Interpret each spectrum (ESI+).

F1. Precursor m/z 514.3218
89.0592 1431 <C4H9O2+>
99.0435 651 <C5H7O2+>
133.0854 1768
143.0698 10000 <C7H11O3+>
144.0731 935
177.1116 500 <C8H17O4+>
C23H48NO11+; most likely C23H44O11 as [M+NH4]+. No structure assigned. Retention 262 s.
Candidates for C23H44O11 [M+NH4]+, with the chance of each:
  C=CC(=O)OCCOCCOCCOCCOCCOCCOCCOCCOCCOCC (12%)
  not listed (88%)

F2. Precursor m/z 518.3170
87.0436 10000 <C4H7O2+>
88.0469 559
89.0592 2727 <C4H9O2+>
131.0334 840
131.0698 635 <C6H11O3+>
133.0854 2659
177.1116 555 <C8H17O4+>
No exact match. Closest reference: undecaethylene glycol, OCCOCCOCCOCCOCCOCCOCCOCCOCCOCCOCCO ([M+NH4]+ 520.3328), shifted by -2.0157 (-H2). Ion C22H48NO12+, neutral C22H44O12. Treat the relationship as a lead only. Retention 270 s.

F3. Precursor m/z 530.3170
89.0592 1697 <C4H9O2+>
99.0436 1022 <C5H7O2+>
133.0855 1810
143.0698 10000 <C7H11O3+>
177.1112 482 <C8H17O4+>
C23H48NO12+; most likely C23H44O12 as [M+NH4]+. No structure assigned. Retention 273 s.
Candidates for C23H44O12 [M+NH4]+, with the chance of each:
  C=CC(=O)OCCOCCOCCOCCOCCOCCOCCOCCOCCOCCO (24%)
  COC(=O)C(C)=COCCOCCOCCOCCOCCOCCOCCOCCOCCO (5%)
  CC(=O)CCC(=O)OCCOCCOCCOCCOCCOCCOCCOCCOCCO (in silico) (5%)
  not listed (66%)

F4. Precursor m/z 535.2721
73.0280 280 <C3H5O2+>
87.0437 586 <C4H7O2+>
88.0469 172
89.0594 1537 <C4H9O2+>
90.0625 279
99.0437 424 <C5H7O2+>
99.0666 98
101.0229 312 <C4H5O3+>
107.0698 125 <C4H11O3+>
117.0537 140 <C5H9O3+>
117.0905 149 <C6H13O2+>
131.0698 231 <C6H11O3+>
133.0855 1177
134.0889 398
145.0494 576 <C6H9O4+>
146.0529 223
177.1120 239 <C8H17O4+>
178.1147 165
393.2062 175
517.1679 195
517.2170 106
535.2734 10000 <precursor>
C23H44NaO12+; most likely C23H44O12 as [M+Na]+. No structure assigned. Another ion of the same compound would help confirm this. Retention 275 s.

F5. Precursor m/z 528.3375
89.0592 2571 <C4H9O2+>
99.0436 1875 <C5H7O2+>
113.0593 624 <C6H9O2+>
133.0854 3103
141.0543 1974 <C7H9O3+>
157.0855 10000 <C8H13O3+>
177.1118 668 <C8H17O4+>
185.0804 1058 <C9H13O4+>
211.0959 398
C24H50NO11+; most likely C24H46O11 as [M+NH4]+. No structure assigned. Retention 283 s.

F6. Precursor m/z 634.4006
87.0435 10000 <C4H7O2+>
89.0591 3489 <C4H9O2+>
111.0433 367
131.0699 1229 <C6H11O3+>
133.0853 3838
143.0699 488 <C7H11O3+>
175.0961 396
177.1121 876 <C8H17O4+>
349.1816 800
393.2072 588
437.2314 325
C28H60NO14+; most likely C28H56O14 as [M+NH4]+. No structure assigned. Class: Carboxylic acids and derivatives. Retention 287 s.
Candidates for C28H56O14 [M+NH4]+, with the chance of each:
  CCOCCOCCOCCOCCOCCOCCOCCOCCOCCOCCOCCOCCOC(C)=O (34%)
  CC(C)(C)OC(=O)COCCOCCOCCOCCOCCOCCOCCOCCOCCOCCOCCO (32%)
  not listed (34%)

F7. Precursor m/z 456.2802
89.0592 1182 <C4H9O2+>
113.0592 2480 <C6H9O2+>
133.0855 1642
157.0854 10000 <C8H13O3+>
158.0887 487
177.1116 455 <C8H17O4+>
327.2003 396
C20H42NO10+; most likely C20H38O10 as [M+NH4]+. No structure assigned. Retention 288 s.

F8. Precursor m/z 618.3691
89.0592 1843 <C4H9O2+>
99.0435 995 <C5H7O2+>
133.0853 1974
143.0697 10000 <C7H11O3+>
144.0730 443
177.1115 432 <C8H17O4+>
C27H56NO14+; most likely C27H52O14 as [M+NH4]+. No structure assigned. Retention 289 s.
Candidates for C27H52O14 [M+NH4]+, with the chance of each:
  C=CC(=O)OCCOCCOCCOCCOCCOCCOCCOCCOCCOCCOCCOCCO (22%)
  CC(=O)CCC(=O)OCCOCCOCCOCCOCCOCCOCCOCCOCCOCCOCCO (in silico) (6%)
  not listed (72%)

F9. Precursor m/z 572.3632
85.0643 315
89.0591 1858 <C4H9O2+>
99.0434 1981 <C5H7O2+>
113.0589 566 <C6H9O2+>
133.0853 2047
141.0542 381
157.0852 10000 <C8H13O3+>
158.0886 710
177.1112 457 <C8H17O4+>
201.1118 338
C26H54NO12+; most likely C26H50O12 as [M+NH4]+. No structure assigned. Retention 292 s.

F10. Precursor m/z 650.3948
75.0434 382
87.0435 10000 <C4H7O2+>
89.0592 3281 <C4H9O2+>
99.0433 356
111.0434 1406 <C6H7O2+>
115.0746 517 <C6H11O2+>
131.0699 912 <C6H11O3+>
133.0853 3989
143.0696 2068 <C7H11O3+>
175.0954 604 <C8H15O4+>
177.1117 931 <C8H17O4+>
219.1221 360
C28H60NO15+; most likely C28H56O15 as [M+NH4]+. No structure assigned. Retention 295 s.
Candidates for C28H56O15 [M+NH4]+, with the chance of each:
  COC(=O)CCOCCOCCOCCOCCOCCOCCOCCOCCOCCOCCOCCOCCO (39%)
  CC(=O)OCCOCCOCCOCCOCCOCCOCCOCCOCCOCCOCCOCCOCCO (6%)
  not listed (55%)

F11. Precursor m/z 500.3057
89.0592 1621 <C4H9O2+>
113.0591 2283 <C6H9O2+>
133.0854 2067
157.0853 10000 <C8H13O3+>
177.1115 539 <C8H17O4+>
C22H46NO11+; most likely C22H42O11 as [M+NH4]+. No structure assigned. Retention 300 s.

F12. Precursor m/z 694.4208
87.0435 10000 <C4H7O2+>
89.0591 3667 <C4H9O2+>
111.0432 359
131.0695 881 <C6H11O3+>
133.0854 4175
143.0696 695 <C7H11O3+>
177.1119 649 <C8H17O4+>
C30H64NO16+; most likely C30H60O16 as [M+NH4]+. No structure assigned. Class: Organooxygen compounds. Retention 302 s.
Candidates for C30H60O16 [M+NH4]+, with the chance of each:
  CC(=O)OCCOCCOCCOCCOCCOCCOCCOCCOCCOCCOCCOCCOCCOCCO (in silico) (18%)
  not listed (82%)

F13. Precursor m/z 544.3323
89.0592 1562 <C4H9O2+>
113.0592 2007 <C6H9O2+>
133.0854 1882
157.0853 10000 <C8H13O3+>
158.0887 652
177.1115 508 <C8H17O4+>
C24H50NO12+; most likely C24H46O12 as [M+NH4]+. No structure assigned. Retention 308 s.
Candidates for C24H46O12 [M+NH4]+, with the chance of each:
  CC(=O)CCCC(=O)OCCOCCOCCOCCOCCOCCOCCOCCOCCO (in silico) (17%)
  C=C(C)C(=O)OCCOCCOCCOCCOCCOCCOCCOCCOCCOCCO (8%)
  not listed (75%)

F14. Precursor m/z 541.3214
87.0436 2170 <C4H7O2+>
89.0227 1575 <C3H5O3+>
89.0592 5674 <C4H9O2+>
123.0798 2234 <C8H11O+>
127.0746 2377 <C7H11O2+>
133.0854 7038
149.0950 1740 <C10H13O+>
151.0748 1792 <C9H11O2+>
153.0896 1762 <C9H13O2+>
167.0701 1611 <C9H11O3+>
171.0648 4627 <C8H11O4+>
171.1009 10000 <C9H15O3+>
175.1106 1696 <C12H15O+>
213.0908 1454 <C14H13O2+>
213.1114 7883 <C11H17O4+>
214.1146 6925
261.1296 1594
305.1548 2215
495.1971 2645
497.2239 2056
505.2563 3713
523.1928 3113
The ion is C25H49O12+. Another ion of the same compound would help confirm this. Retention 313 s.

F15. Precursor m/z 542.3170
50.9635 386
53.9036 320
60.9065 343
87.0440 1023 <C4H7O2+>
89.0592 8285 <C4H9O2+>
106.9027 390
107.0700 443 <C4H11O3+>
110.0964 440
131.0707 549 <C6H11O3+>
133.0854 10000
148.8536 351
177.1116 2857 <C8H17O4+>
185.1172 1048 <C10H17O3+>
191.8521 383
197.9136 374
199.0972 1066
221.8305 381
265.7813 422
359.3680 381
371.2285 727
494.9278 436
519.5070 438
C24H48NO12+; most likely C24H44O12 as [M+NH4]+. No structure assigned. Retention 334 s.

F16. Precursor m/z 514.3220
89.0592 1415 <C4H9O2+>
127.0748 3618 <C7H11O2+>
133.0854 1853
171.1009 10000 <C9H15O3+>
177.1113 576 <C8H17O4+>
C23H48NO11+; most likely C23H44O11 as [M+NH4]+. No structure assigned. Retention 337 s.

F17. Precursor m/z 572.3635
87.0435 808 <C4H7O2+>
89.0591 2563 <C4H9O2+>
95.0846 432 <C7H11+>
117.0693 1030 <C9H9+>
123.0795 396
133.0854 3445
141.0904 1158 <C8H13O2+>
152.1066 820 <C9H14NO+>
167.1059 2617 <C10H15O2+>
171.1011 528 <C9H15O3+>
177.1116 886 <C8H17O4+>
178.0856 2136 <C10H12NO2+>
185.0794 416 <C9H13O4+>
185.1165 10000 <C10H17O3+>
201.1111 409 <C10H17O4+>
229.1428 1824 <C12H21O4+>
289.1622 326
293.8931 406
318.8770 814
335.9033 815
377.9120 371
451.9594 429
The ion is C26H54NO12+. Retention 343 s.

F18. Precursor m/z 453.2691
89.0591 359
215.1270 10000 <C11H19O4+>
259.1531 1228 <C13H23O5+>
303.1797 690 <C15H27O6+>
C21H41O10+; most likely C21H40O10 as [M+H]+. No structure assigned. Retention 344 s.
Candidates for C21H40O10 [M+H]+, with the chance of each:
  O=C(CCCCCCCC(=O)OCCOCCOCCO)OCCOCCOCCO (in silico) (9%)
  O=C(O)CCCCCCCC(=O)OCCOCCOCCOCCOCCOCCO (in silico) (4%)
  not listed (87%)

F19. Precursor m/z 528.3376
89.0228 411 <C3H5O3+>
89.0592 1138 <C4H9O2+>
95.0850 1173 <C7H11+>
101.0591 486 <C5H9O2+>
133.0854 1216
141.0903 428 <C8H13O2+>
157.0854 629 <C8H13O3+>
177.1116 385
185.1166 10000 <C10H17O3+>
C24H50NO11+; most likely C24H46O11 as [M+NH4]+. No structure assigned. Retention 346 s.

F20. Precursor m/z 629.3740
89.0593 2207 <C4H9O2+>
114.8490 389
125.0953 388
133.0854 1392
135.1283 497
156.1012 825
165.9188 402
171.1012 610 <C9H15O3+>
197.1166 779 <C11H17O3+>
215.1271 10000 <C11H19O4+>
259.1534 2351 <C13H23O5+>
261.3041 433
268.9961 399
293.8129 420
303.1781 633 <C15H27O6+>
349.1826 1849
371.2092 429
393.2082 906
473.4250 388
520.7166 412
531.3316 410
593.3099 915
The ion is C29H57O14+. Another ion of the same compound would help confirm this. Retention 366 s.

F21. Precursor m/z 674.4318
68.0489 556
87.0432 531 <C4H7O2+>
89.0593 3582 <C4H9O2+>
102.0203 437
126.9072 500
128.1170 523
133.0858 4448
141.9820 485
175.1472 463 <C13H19+>
177.1107 969 <C8H17O4+>
199.0948 789 <C10H15O4+>
215.1273 10000 <C11H19O4+>
255.7261 455
259.1525 2588 <C13H23O5+>
303.1808 1842 <C18H25NO3+•>
305.9301 515
322.2730 482 <C20H36NO2+>
354.7654 506
442.6638 484
C31H64NO14+; most likely C31H60O14 as [M+NH4]+. No structure assigned. Retention 366 s.

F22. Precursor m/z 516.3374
89.0593 983 <C4H9O2+>
129.0906 10000 <C7H13O2+>
133.0858 1064
478.1395 317
C23H50NO11+; most likely C23H46O11 as [M+NH4]+. No structure assigned. Retention 377 s.

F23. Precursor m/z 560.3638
89.0592 1320 <C4H9O2+>
129.0905 10000 <C7H13O2+>
133.0852 1418
177.1118 314
C25H54NO12+; most likely C25H50O12 as [M+NH4]+. No structure assigned. Retention 382 s.
Candidates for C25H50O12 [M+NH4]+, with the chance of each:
  CCC(C)C(=O)OCCOCCOCCOCCOCCOCCOCCOCCOCCOCCO (19%)
  CCCCC(=O)OCCOCCOCCOCCOCCOCCOCCOCCOCCOCCO (in silico) (7%)
  CC(C)CC(=O)OCCOCCOCCOCCOCCOCCOCCOCCOCCOCCO (in silico) (5%)
  not listed (69%)

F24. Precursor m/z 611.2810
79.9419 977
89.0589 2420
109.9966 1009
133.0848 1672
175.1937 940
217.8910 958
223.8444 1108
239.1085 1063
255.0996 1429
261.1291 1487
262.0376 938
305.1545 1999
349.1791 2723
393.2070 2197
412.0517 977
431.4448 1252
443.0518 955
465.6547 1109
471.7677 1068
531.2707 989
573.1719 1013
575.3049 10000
Unassigned. Retention 384 s.

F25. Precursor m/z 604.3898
89.0592 2109 <C4H9O2+>
129.0904 10000 <C7H13O2+>
133.0853 2203
135.0807 468 <C9H11O+>
169.1069 435
173.1171 316
177.1121 751 <C8H17O4+>
C27H58NO13+; most likely C27H54O13 as [M+NH4]+. No structure assigned. Retention 387 s.
Candidates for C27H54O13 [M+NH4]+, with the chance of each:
  CCC(C)C(=O)OCCOCCOCCOCCOCCOCCOCCOCCOCCOCCOCCO (23%)
  CC(C)CC(=O)OCCOCCOCCOCCOCCOCCOCCOCCOCCOCCOCCO (in silico) (6%)
  CCCCC(=O)OCCOCCOCCOCCOCCOCCOCCOCCOCCOCCOCCO (in silico) (5%)
  not listed (66%)

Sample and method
Source given for the study: environmental samples
Acquired on: LTQ Orbitrap Elite
Preparation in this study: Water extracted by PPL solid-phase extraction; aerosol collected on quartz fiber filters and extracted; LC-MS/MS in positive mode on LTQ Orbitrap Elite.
Run details: latitude and longitude as deposited: 32.58 N, 117.13 W; material: seawater or river water; setting: surf zone; extract: PPL solid-phase extraction; method: LC-MS/MS positive mode, LTQ Orbitrap Elite; site: Imperial Beach
Dataset: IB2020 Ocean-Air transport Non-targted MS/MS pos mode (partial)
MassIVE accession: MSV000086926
